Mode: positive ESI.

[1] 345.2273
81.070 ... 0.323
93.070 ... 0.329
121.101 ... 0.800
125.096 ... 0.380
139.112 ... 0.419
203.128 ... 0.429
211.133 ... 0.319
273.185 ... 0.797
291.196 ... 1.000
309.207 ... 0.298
Ion C18H33O6+, likely [M+H]+ of C18H32O6; structure open. Confidence 0.98. RT = 7.6 min.
Peak formulas, by exact mass: 81.070 = C6H9+; 93.070 = C7H9+; 125.096 = C8H13O+; 139.112 = C9H15O+; 203.128 = C10H19O4+; 211.133 = C12H19O3+; 273.185 = C18H25O2+; 291.196 = C18H27O3+; 309.207 = C18H29O4+
Structure candidates for C18H32O6 [M+H]+, most likely first: delta14-9-PhytoF, CCC(O)C=CC(O)C1CC(O)C(CCCCCCCC(=O)O)O1, p=13%; FA 18:2+4O, CCC(O)C1CC(O)C(C=CC(O)CCCCCCCC(=O)O)O1, p=8%; delta10-13-PhytoF, CCC1OC(C(O)C=CC(O)CCCCCCCC(=O)O)CC1O, p=6%; delta14-10-PhytoF, CCC(O)C=CC1OC(C(O)CCCCCCCC(=O)O)CC1O, p=4%; something else, p=69%

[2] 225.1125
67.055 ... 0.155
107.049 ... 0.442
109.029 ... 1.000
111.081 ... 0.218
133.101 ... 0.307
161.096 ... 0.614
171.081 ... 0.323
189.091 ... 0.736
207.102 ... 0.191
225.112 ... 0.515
The ion is C12H17O4+. Confidence 1.00. RT = 7.8 min.
Peak formulas, by exact mass: 67.055 = C5H7+; 107.049 = C7H7O+; 109.029 = C6H5O2+; 111.081 = C7H11O+; 161.096 = C11H13O+; 171.081 = C12H11O+; 189.091 = C12H13O2+; 207.102 = C12H15O3+; 225.112 = C12H17O4+ (precursor)

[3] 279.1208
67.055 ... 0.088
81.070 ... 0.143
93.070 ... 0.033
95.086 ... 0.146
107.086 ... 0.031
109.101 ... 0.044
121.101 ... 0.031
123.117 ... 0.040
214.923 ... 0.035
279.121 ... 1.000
The ion is C13H20NaO5+. Another ion of the same compound would help confirm this. Confidence 0.93. RT = 7.9 min.
Peak formulas, by exact mass: 67.055 = C5H7+; 81.070 = C6H9+; 93.070 = C7H9+; 95.086 = C7H11+; 107.086 = C8H11+; 109.101 = C8H13+; 123.117 = C9H15+; 279.121 = C13H20NaO5+ (precursor)

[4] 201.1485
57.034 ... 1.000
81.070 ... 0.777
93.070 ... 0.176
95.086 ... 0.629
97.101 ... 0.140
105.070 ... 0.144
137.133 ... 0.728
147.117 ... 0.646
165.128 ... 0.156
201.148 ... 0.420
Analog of FA 12:2;O2; mass difference -27.9949, -CO. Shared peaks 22, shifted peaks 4. Likely C11H20O3, observed as [M+H]+. Treat the relationship as a lead only. RT = 7.9 min.
Peak formulas, by exact mass: 57.034 = C3H5O+; 81.070 = C6H9+; 93.070 = C7H9+; 95.086 = C7H11+; 105.070 = C8H9+; 137.133 = C10H17+; 147.117 = C11H15+; 165.128 = C11H17O+; 201.148 = C11H21O3+ (precursor)

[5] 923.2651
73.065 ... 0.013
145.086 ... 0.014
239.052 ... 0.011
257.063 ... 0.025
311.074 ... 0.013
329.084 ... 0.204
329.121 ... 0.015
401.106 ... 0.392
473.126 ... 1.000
Unassigned. RT = 7.9 min

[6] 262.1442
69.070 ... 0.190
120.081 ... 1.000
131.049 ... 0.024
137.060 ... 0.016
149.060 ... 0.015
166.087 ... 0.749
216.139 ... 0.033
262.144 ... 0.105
Ion C15H20NO3+, likely [M+H]+ of C15H19NO3; structure open. Confidence 0.77. RT = 8.0 min.
Peak formulas, by exact mass: 69.070 = C5H9+; 120.081 = C8H10N+; 166.087 = C9H12NO2+; 262.144 = C15H20NO3+ (precursor)

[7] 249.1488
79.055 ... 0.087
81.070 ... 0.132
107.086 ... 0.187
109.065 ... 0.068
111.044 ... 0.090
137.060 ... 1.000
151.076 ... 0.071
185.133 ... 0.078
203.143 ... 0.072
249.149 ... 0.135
The ion is C15H21O3+. Confidence 1.00. RT = 8.0 min.
Peak formulas, by exact mass: 79.055 = C6H7+; 81.070 = C6H9+; 107.086 = C8H11+; 109.065 = C7H9O+; 111.044 = C6H7O2+; 137.060 = C8H9O2+; 151.076 = C9H11O2+; 185.133 = C14H17+; 203.143 = C14H19O+; 249.149 = C15H21O3+ (precursor)

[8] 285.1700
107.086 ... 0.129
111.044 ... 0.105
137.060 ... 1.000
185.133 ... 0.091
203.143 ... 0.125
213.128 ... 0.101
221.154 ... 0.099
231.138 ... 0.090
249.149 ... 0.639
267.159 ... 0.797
The ion is C15H25O5+. Confidence 1.00. RT = 8.0 min.
Peak formulas, by exact mass: 107.086 = C8H11+; 111.044 = C6H7O2+; 137.060 = C8H9O2+; 185.133 = C14H17+; 203.143 = C14H19O+; 213.128 = C15H17O+; 221.154 = C14H21O2+; 231.138 = C15H19O2+; 249.149 = C15H21O3+; 267.159 = C15H23O4+

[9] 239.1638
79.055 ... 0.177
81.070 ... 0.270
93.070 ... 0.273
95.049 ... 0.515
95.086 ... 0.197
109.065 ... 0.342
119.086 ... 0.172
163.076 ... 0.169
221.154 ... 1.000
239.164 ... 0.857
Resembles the [M+H-2H2O]+ spectrum of FA 18:2;O3 (m/z 293.2111); the precursor differs by -C4H6. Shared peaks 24, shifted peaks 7. Ion formula C14H23O3+. The scaffold is a hypothesis. RT = 8.0 min.
Peak formulas, by exact mass: 79.055 = C6H7+; 81.070 = C6H9+; 93.070 = C7H9+; 95.049 = C6H7O+; 95.086 = C7H11+; 109.065 = C7H9O+; 119.086 = C9H11+; 221.154 = C14H21O2+; 239.164 = C14H23O3+ (precursor)

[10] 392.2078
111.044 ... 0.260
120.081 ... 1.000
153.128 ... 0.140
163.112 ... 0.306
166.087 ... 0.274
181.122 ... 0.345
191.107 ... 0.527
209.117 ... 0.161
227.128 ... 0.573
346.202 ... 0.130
Ion C21H30NO6+, likely [M+H]+ of C21H29NO6; structure open. Likely class: Carboxylic acids and derivatives. Confidence 0.99. RT = 8.1 min.
Peak formulas, by exact mass: 111.044 = C6H7O2+; 120.081 = C8H10N+; 153.128 = C10H17O+; 163.112 = C11H15O+; 166.087 = C9H12NO2+; 181.122 = C11H17O2+; 191.107 = C12H15O2+; 209.117 = C12H17O3+; 227.128 = C12H19O4+; 346.202 = C20H28NO4+
Structure candidates for C21H29NO6 [M+H]+, most likely first: O=C(O)CCCCCCCC(=O)CCC(=O)NC(Cc1ccccc1)C(=O)O (in silico), p=12%; something else, p=88%

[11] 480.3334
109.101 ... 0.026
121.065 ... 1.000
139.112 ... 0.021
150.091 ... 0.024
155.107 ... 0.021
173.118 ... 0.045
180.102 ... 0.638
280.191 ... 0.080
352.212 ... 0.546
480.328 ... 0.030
The ion is C27H46NO6+. Confidence 0.99. RT = 8.1 min.
Peak formulas, by exact mass: 121.065 = C8H9O+; 173.118 = C9H17O3+; 180.102 = C10H14NO2+; 280.191 = C16H26NO3+; 352.212 = C19H30NO5+; 480.328 = C27H46NO6+ (precursor)

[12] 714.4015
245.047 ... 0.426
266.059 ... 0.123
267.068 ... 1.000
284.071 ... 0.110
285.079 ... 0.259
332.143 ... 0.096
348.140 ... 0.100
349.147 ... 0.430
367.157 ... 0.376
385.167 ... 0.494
Unassigned. RT = 8.2 min

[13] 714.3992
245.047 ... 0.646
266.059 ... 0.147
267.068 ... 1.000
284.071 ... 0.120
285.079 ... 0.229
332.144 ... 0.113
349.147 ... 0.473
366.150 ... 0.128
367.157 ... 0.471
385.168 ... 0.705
Unknown. RT = 8.2 min

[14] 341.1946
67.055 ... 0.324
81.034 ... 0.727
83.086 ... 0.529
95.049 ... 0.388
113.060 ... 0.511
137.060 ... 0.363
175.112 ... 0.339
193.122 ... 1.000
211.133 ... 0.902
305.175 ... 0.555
The ion is C18H29O6+. Confidence 0.93. RT = 8.3 min.
Peak formulas, by exact mass: 67.055 = C5H7+; 81.034 = C5H5O+; 83.086 = C6H11+; 95.049 = C6H7O+; 113.060 = C6H9O2+; 137.060 = C8H9O2+; 175.112 = C12H15O+; 193.122 = C12H17O2+; 211.133 = C12H19O3+; 305.175 = C18H25O4+

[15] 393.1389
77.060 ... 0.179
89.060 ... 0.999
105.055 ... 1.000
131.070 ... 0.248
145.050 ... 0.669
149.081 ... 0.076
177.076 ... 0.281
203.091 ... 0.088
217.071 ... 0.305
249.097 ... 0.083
Best ion formula, uncertain: C16H25O11+. Confidence 0.62. RT = 8.3 min.
Peak formulas, by exact mass: 77.060 = C3H9O2+; 89.060 = C4H9O2+; 105.055 = C4H9O3+; 131.070 = C6H11O3+; 145.050 = C6H9O4+; 149.081 = C6H13O4+; 177.076 = C7H13O5+; 203.091 = C9H15O5+; 217.071 = C9H13O6+; 249.097 = C10H17O7+

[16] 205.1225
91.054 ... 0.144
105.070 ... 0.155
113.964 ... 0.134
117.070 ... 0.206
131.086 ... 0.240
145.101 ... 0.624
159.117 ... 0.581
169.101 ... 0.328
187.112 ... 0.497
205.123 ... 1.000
The ion is C13H17O2+. Confidence 1.00. RT = 8.3 min.
Peak formulas, by exact mass: 91.054 = C7H7+; 105.070 = C8H9+; 117.070 = C9H9+; 131.086 = C10H11+; 145.101 = C11H13+; 159.117 = C12H15+; 169.101 = C13H13+; 187.112 = C13H15O+; 205.123 = C13H17O2+ (precursor)

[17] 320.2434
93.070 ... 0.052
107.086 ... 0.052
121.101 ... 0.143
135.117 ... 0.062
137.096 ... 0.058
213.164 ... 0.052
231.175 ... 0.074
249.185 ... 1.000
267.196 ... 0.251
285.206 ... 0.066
Ion C16H34NO5+, likely [M+NH4]+ of C16H30O5; structure open. Confidence 0.99. RT = 8.3 min.
Peak formulas, by exact mass: 93.070 = C7H9+; 107.086 = C8H11+; 137.096 = C9H13O+; 231.175 = C16H23O+; 249.185 = C16H25O2+; 267.196 = C16H27O3+; 285.206 = C16H29O4+

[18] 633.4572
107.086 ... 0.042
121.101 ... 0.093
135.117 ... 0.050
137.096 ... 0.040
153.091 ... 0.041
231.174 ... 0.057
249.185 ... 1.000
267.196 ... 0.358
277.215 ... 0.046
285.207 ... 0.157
The ion is C34H65O10+. Confidence 0.96. RT = 8.3 min.
Peak formulas, by exact mass: 107.086 = C8H11+; 153.091 = C9H13O2+; 231.174 = C16H23O+; 249.185 = C16H25O2+; 267.196 = C16H27O3+; 285.207 = C16H29O4+

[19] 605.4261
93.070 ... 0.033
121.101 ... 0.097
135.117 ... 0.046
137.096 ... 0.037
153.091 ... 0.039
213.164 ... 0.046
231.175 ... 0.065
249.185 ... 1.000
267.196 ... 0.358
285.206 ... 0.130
The ion is C32H61O10+. Confidence 0.99. RT = 8.3 min.
Peak formulas, by exact mass: 213.164 = C16H21+; 231.175 = C16H23O+; 249.185 = C16H25O2+; 267.196 = C16H27O3+; 285.206 = C16H29O4+

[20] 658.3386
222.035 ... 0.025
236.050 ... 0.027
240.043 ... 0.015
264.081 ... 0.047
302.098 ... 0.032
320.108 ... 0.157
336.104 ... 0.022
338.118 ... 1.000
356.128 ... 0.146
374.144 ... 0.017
No confident match or formula. RT = 8.4 min

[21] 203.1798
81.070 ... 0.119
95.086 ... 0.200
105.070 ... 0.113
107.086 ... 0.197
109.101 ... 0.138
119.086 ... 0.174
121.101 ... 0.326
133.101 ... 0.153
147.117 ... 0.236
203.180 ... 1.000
The ion is C15H23+. Confidence 1.00. RT = 8.4 min.
Peak formulas, by exact mass: 81.070 = C6H9+; 95.086 = C7H11+; 105.070 = C8H9+; 107.086 = C8H11+; 109.101 = C8H13+; 119.086 = C9H11+; 147.117 = C11H15+; 203.180 = C15H23+ (precursor)

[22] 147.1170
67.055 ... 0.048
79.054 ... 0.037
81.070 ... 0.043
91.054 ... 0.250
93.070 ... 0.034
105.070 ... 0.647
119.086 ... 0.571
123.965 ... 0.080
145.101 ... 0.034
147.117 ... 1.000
The ion is C11H15+. Confidence 1.00. RT = 8.5 min.
Peak formulas, by exact mass: 67.055 = C5H7+; 79.054 = C6H7+; 81.070 = C6H9+; 91.054 = C7H7+; 93.070 = C7H9+; 105.070 = C8H9+; 119.086 = C9H11+; 147.117 = C11H15+ (precursor)

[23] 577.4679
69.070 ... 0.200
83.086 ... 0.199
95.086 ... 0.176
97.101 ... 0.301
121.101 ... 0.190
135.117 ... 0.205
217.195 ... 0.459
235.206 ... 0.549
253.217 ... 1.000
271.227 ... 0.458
The ion is C32H65O8+. Confidence 1.00. RT = 8.5 min.
Peak formulas, by exact mass: 69.070 = C5H9+; 83.086 = C6H11+; 95.086 = C7H11+; 97.101 = C7H13+; 217.195 = C16H25+; 235.206 = C16H27O+; 253.217 = C16H29O2+; 271.227 = C16H31O3+

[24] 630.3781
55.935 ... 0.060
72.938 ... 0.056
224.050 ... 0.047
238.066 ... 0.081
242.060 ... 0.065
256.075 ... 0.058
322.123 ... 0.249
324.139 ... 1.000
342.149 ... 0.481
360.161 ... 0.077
No confident match or formula. RT = 8.5 min

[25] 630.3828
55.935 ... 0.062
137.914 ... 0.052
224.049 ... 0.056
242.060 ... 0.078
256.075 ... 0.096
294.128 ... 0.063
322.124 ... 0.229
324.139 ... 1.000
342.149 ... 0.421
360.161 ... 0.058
No annotation. RT = 8.5 min

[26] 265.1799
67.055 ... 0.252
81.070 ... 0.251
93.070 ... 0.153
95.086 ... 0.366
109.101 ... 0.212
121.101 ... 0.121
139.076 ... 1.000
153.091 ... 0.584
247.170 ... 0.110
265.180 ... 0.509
The ion is C16H25O3+. May be an in-source fragment. Confidence 1.00. RT = 8.6 min.
Peak formulas, by exact mass: 67.055 = C5H7+; 81.070 = C6H9+; 93.070 = C7H9+; 95.086 = C7H11+; 109.101 = C8H13+; 139.076 = C8H11O2+; 153.091 = C9H13O2+; 247.170 = C16H23O2+; 265.180 = C16H25O3+ (precursor)

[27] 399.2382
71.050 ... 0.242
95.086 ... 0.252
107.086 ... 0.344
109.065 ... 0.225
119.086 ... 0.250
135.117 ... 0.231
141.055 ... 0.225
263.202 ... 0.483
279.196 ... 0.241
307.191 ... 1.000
The ion is C21H35O7+. Confidence 0.99. RT = 8.6 min.
Peak formulas, by exact mass: 71.050 = C4H7O+; 95.086 = C7H11+; 107.086 = C8H11+; 109.065 = C7H9O+; 119.086 = C9H11+; 141.055 = C7H9O3+; 279.196 = C17H27O3+; 307.191 = C18H27O4+

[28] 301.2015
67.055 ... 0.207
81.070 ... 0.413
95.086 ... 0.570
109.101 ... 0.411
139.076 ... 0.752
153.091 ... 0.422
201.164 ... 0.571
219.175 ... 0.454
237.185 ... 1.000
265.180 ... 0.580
Ion C16H29O5+, likely [M+H]+ of C16H28O5; structure open. Confidence 0.98. RT = 8.6 min.
Peak formulas, by exact mass: 67.055 = C5H7+; 81.070 = C6H9+; 95.086 = C7H11+; 109.101 = C8H13+; 139.076 = C8H11O2+; 153.091 = C9H13O2+; 201.164 = C15H21+; 219.175 = C15H23O+; 237.185 = C15H25O2+; 265.180 = C16H25O3+
Structure candidates for C16H28O5 [M+H]+, most likely first: O=C(O)CCCCCCCC(=O)CCCCCCC(=O)O (in silico), p=11%; something else, p=89%

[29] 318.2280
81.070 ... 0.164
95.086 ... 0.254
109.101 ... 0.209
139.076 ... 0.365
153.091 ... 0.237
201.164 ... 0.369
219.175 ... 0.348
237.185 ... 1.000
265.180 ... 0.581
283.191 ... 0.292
Ion C16H32NO5+, likely [M+NH4]+ of C16H28O5; structure open. Confidence 0.99. RT = 8.6 min.
Peak formulas, by exact mass: 81.070 = C6H9+; 95.086 = C7H11+; 109.101 = C8H13+; 139.076 = C8H11O2+; 153.091 = C9H13O2+; 201.164 = C15H21+; 219.175 = C15H23O+; 237.185 = C15H25O2+; 265.180 = C16H25O3+; 283.191 = C16H27O4+

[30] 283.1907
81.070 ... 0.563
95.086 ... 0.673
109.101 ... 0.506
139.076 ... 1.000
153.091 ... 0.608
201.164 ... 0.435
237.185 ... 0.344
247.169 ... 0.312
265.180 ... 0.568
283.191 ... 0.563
The ion is C16H27O4+. Confidence 0.99. RT = 8.6 min.
Peak formulas, by exact mass: 81.070 = C6H9+; 95.086 = C7H11+; 109.101 = C8H13+; 139.076 = C8H11O2+; 153.091 = C9H13O2+; 201.164 = C15H21+; 237.185 = C15H25O2+; 247.169 = C16H23O2+; 265.180 = C16H25O3+; 283.191 = C16H27O4+ (precursor)

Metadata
MS platform: Q Exactive
Material: Pickles
Extract: methanol-water 1:1
Method: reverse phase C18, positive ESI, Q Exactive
Study: Burger ingredients common human diet
